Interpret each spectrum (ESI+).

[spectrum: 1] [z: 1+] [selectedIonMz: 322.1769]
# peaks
    181.098/999 "C9H13N2O2+"
    84.082/388 "C5H10N+"
    185.093/340 "C8H13N2O3+"
    122.061/337 "C7H8NO+"
    139.087/298 "C7H11N2O+"
    138.092/269 "C8H12NO+"
    168.066/266 "C8H10NO3+"
    166.050/251 "C8H8NO3+"
    193.061/160 "C9H9N2O3+"
    70.066/142 "C4H8N+"
    276.135/139 "C14H18N3O3+ loss of C2H6O"
    304.131/126
    116.071/104 "C5H10NO2+"
    112.076/86 "C6H10NO+"
    86.097/85 "C5H12N+"
    165.066/70 "C8H9N2O2+"
    259.108/68 "C14H15N2O3+ loss of C2H9NO"
    258.125/58 "C14H16N3O2+ loss of C2H8O2"
    130.087/53 "C6H12NO2+"
    110.072/48 "C5H8N3+"
    231.113/47 "C13H15N2O2+ loss of C3H9NO2"
    72.082/46 "C4H10N+"
ID: Ion formula probably C16H24N3O4+. Confidence 0.59. tR 8.5 min.

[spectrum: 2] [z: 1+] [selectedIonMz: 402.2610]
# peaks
    174.124/999 "C7H16N3O2+"
    147.113/659 "C6H15N2O2+"
    211.133/462 "C12H19O3+"
    70.066/451 "C4H8N+"
    84.081/382 "C5H10N+"
    384.252/379 "C19H34N3O5+ loss of H2O"
    130.087/359 "C6H12NO2+"
    86.097/342 "C5H12N+"
    402.259/255 "C19H36N3O6+ precursor"
    116.071/237 "C5H10NO2+"
    110.072/185 "C5H8N3+"
    156.077/169 "C6H10N3O2+"
    201.124/159 "C9H17N2O3+"
    130.134/150 "C6H16N3+"
    72.082/147 "C4H10N+"
    357.146/128
    322.250/118 "C18H32N3O2+ loss of CH4O4"
    193.123/109 "C12H17O2+"
    129.103/109 "C6H13N2O+"
    315.133/105
    111.092/102 "C6H11N2+"
    269.129/88
ID: C19H36N3O6+; most likely C19H35N3O6 as [M+H]+. No structure assigned. Confidence 0.84. tR 8.5 min.

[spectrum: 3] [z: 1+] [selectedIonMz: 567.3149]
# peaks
    70.066/999 "C4H8N+"
    169.134/824 "C9H17N2O+"
    323.208/615
    155.082/610 "C7H11N2O2+"
    138.055/465 "C7H8NO2+"
    116.071/381 "C5H10NO2+"
    280.166/369 "C14H22N3O3+"
    217.119/332 "C9H17N2O4+"
    84.082/271 "C5H10N+"
    298.177/262 "C14H24N3O4+"
    197.129/243 "C10H17N2O2+"
    252.135/237 "C12H18N3O3+"
    351.204/237
    221.092/231 "C11H13N2O3+"
    389.219/224
    434.241/214 "C21H32N5O5+"
    72.082/210 "C4H10N+"
    318.146/203 "C16H20N3O4+"
    126.055/196 "C6H8NO2+"
    86.097/192 "C5H12N+"
    177.055/190 "C10H9O3+"
    122.072/166 "C6H8N3+"
ID: C26H43N6O8+; most likely C26H42N6O8 as [M+H]+. No structure assigned. Confidence 0.97. tR 8.5 min.
Ranked candidates for C26H42N6O8 [M+H]+: 0.21 CC(C)C(NC(=O)C1CCCN1C(=O)CNC(=O)C1CCCN1)C(=O)NC(C(=O)N1CCCC1C(=O)O)C(C)O (in silico); 0.79 none of these

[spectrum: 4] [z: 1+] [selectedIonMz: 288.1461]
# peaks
    288.146/999 "C14H18N5O2+ precursor"
    229.097/965 "C13H13N2O2+ loss of CH5N3"
    271.119/729 "C14H15N4O2+ loss of NH3"
    246.124/120 "C13H16N3O2+ loss of CH2N2"
    86.097/47 "C5H12N+"
    72.082/41 "C4H10N+"
    84.082/34
    230.101/33
    272.123/27
    70.066/23
    85.077/20
    116.071/19
    251.176/14
    252.181/14
    201.066/14
    254.093/11
    269.186/11
    270.195/11
    270.170/10
ID: Formula only (level 4): C14H17N5O2, [M+H]+. tR 8.5 min.

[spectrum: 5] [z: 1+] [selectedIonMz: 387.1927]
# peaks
    60.082/999 "C3H10N+"
    387.192/876 "C21H27N2O5+ precursor"
    222.077/756 "C11H12NO4+"
    208.061/478 "C10H10NO4+"
    107.050/469 "C7H7O+"
    162.055/447 "C9H8NO2+"
    121.065/445 "C8H9O+"
    300.124/289 "C17H18NO4+ loss of C4H9NO"
    86.097/228 "C5H12N+"
    136.076/225 "C8H10NO+"
    328.119/208 "C18H18NO5+ loss of C3H9N"
    147.044/183 "C9H7O2+"
    70.066/180 "C4H8N+"
    116.071/166 "C5H10NO2+"
    84.082/152 "C5H10N+"
    286.108/108 "C16H16NO4+"
    97.029/93 "C5H5O2+"
    180.066/79 "C9H10NO3+"
    72.082/72 "C4H10N+"
    254.118/64 "C16H16NO2+"
    237.091/58 "C16H13O2+"
    148.076/49 "C9H10NO+"
ID: C21H27N2O5+; most likely C21H27N2O5 as [M]+. No structure assigned. Likely class: Carboxylic acids and derivatives. Confidence 0.93. tR 8.5 min.
Ranked candidates for C21H27N2O5 [M]+: 0.22 C[N+](C)(C)C(Cc1ccc(O)cc1)C(=O)NC(Cc1ccc(O)cc1)C(=O)O (in silico); 0.78 none of these

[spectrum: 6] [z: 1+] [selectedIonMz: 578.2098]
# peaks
    127.039/999 "C6H7O3+"
    85.029/554 "C4H5O2+"
    103.040/508 "C4H7O3+"
    200.071/506 "C12H10NO2+"
    145.050/489 "C6H9O4+"
    110.061/482 "C6H8NO+"
    152.071/247 "C8H10NO2+"
    97.029/203 "C5H5O2+"
    172.076/157 "C11H10NO+"
    218.082/151 "C12H12NO3+"
    109.029/148 "C6H5O2+"
    134.060/138 "C8H8NO+"
    176.071/116 "C10H10NO2+"
    99.045/109 "C5H7O2+"
    187.060/107 "C8H11O5+"
    70.066/85 "C4H8N+"
    236.092/78 "C12H14NO4+"
    163.060/64 "C6H11O5+"
    81.034/64 "C5H5O+"
    116.071/57 "C5H10NO2+"
    271.082/56 "C12H15O7+"
    86.097/55 "C5H12N+"
ID: C24H36NO15+; most likely C24H35NO15 as [M+H]+. No structure assigned. Likely class: Saccharolipids. Confidence 0.90. tR 8.5 min.

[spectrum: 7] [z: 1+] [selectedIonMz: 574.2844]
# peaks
    200.140/999 "C9H18N3O2+"
    228.134/434 "C10H18N3O3+"
    86.097/408 "C5H12N+"
    284.125/252 "C12H18N3O5+"
    211.108/249 "C10H15N2O3+"
    183.113/214 "C9H15N2O2+"
    230.077/202 "C8H12N3O5+"
    88.040/169 "C3H6NO2+"
    87.056/133 "C3H7N2O+"
    72.082/118 "C4H10N+"
    155.118/116 "C8H15N2O+"
    266.114/98 "C12H16N3O4+"
    343.162/93
    215.103/80 "C9H15N2O4+"
    326.135/69 "C14H20N3O6+"
    232.129/63 "C9H18N3O4+"
    141.102/54 "C7H13N2O+"
    308.125/53 "C14H18N3O5+"
    312.120/52 "C13H18N3O6+"
    212.067/50 "C8H10N3O4+"
    213.051/48 "C8H9N2O5+"
    256.130/47 "C11H18N3O4+"
ID: C23H40N7O10+; most likely C23H39N7O10 as [M+H]+. No structure assigned. Likely class: Carboxylic acids and derivatives. Confidence 0.94. tR 8.5 min.

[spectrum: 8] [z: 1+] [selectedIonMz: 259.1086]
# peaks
    197.108/999 "C13H13N2+ loss of CH2O3"
    259.108/326 "C14H15N2O3+ precursor"
    84.082/125 "C5H10N+"
    120.081/123 "C8H10N+"
    70.066/64 "C4H8N+"
    199.087/61 "C12H11N2O+ loss of C2H4O2"
    116.071/53 "C5H10NO2+"
    86.097/38
    198.111/36
    130.087/32
    241.098/27
    88.040/23
    72.082/22
    105.070/19
    166.086/15
    125.071/15
    110.072/15
    129.055/13
    222.123/13
    223.071/12
    189.128/12
    103.055/12
ID: Ion formula probably C14H15N2O3+. Confidence 0.83. tR 8.5 min.

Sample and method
Organism: Mus musculus
Instrument: Q-Exactive
Study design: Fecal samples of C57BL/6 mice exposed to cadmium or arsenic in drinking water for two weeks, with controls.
This injection: time: 2 weeks exposure; strain: C57BL/6; method: nanoLC Q-Exactive positive DDA; material: feces; medium: drinking water
Data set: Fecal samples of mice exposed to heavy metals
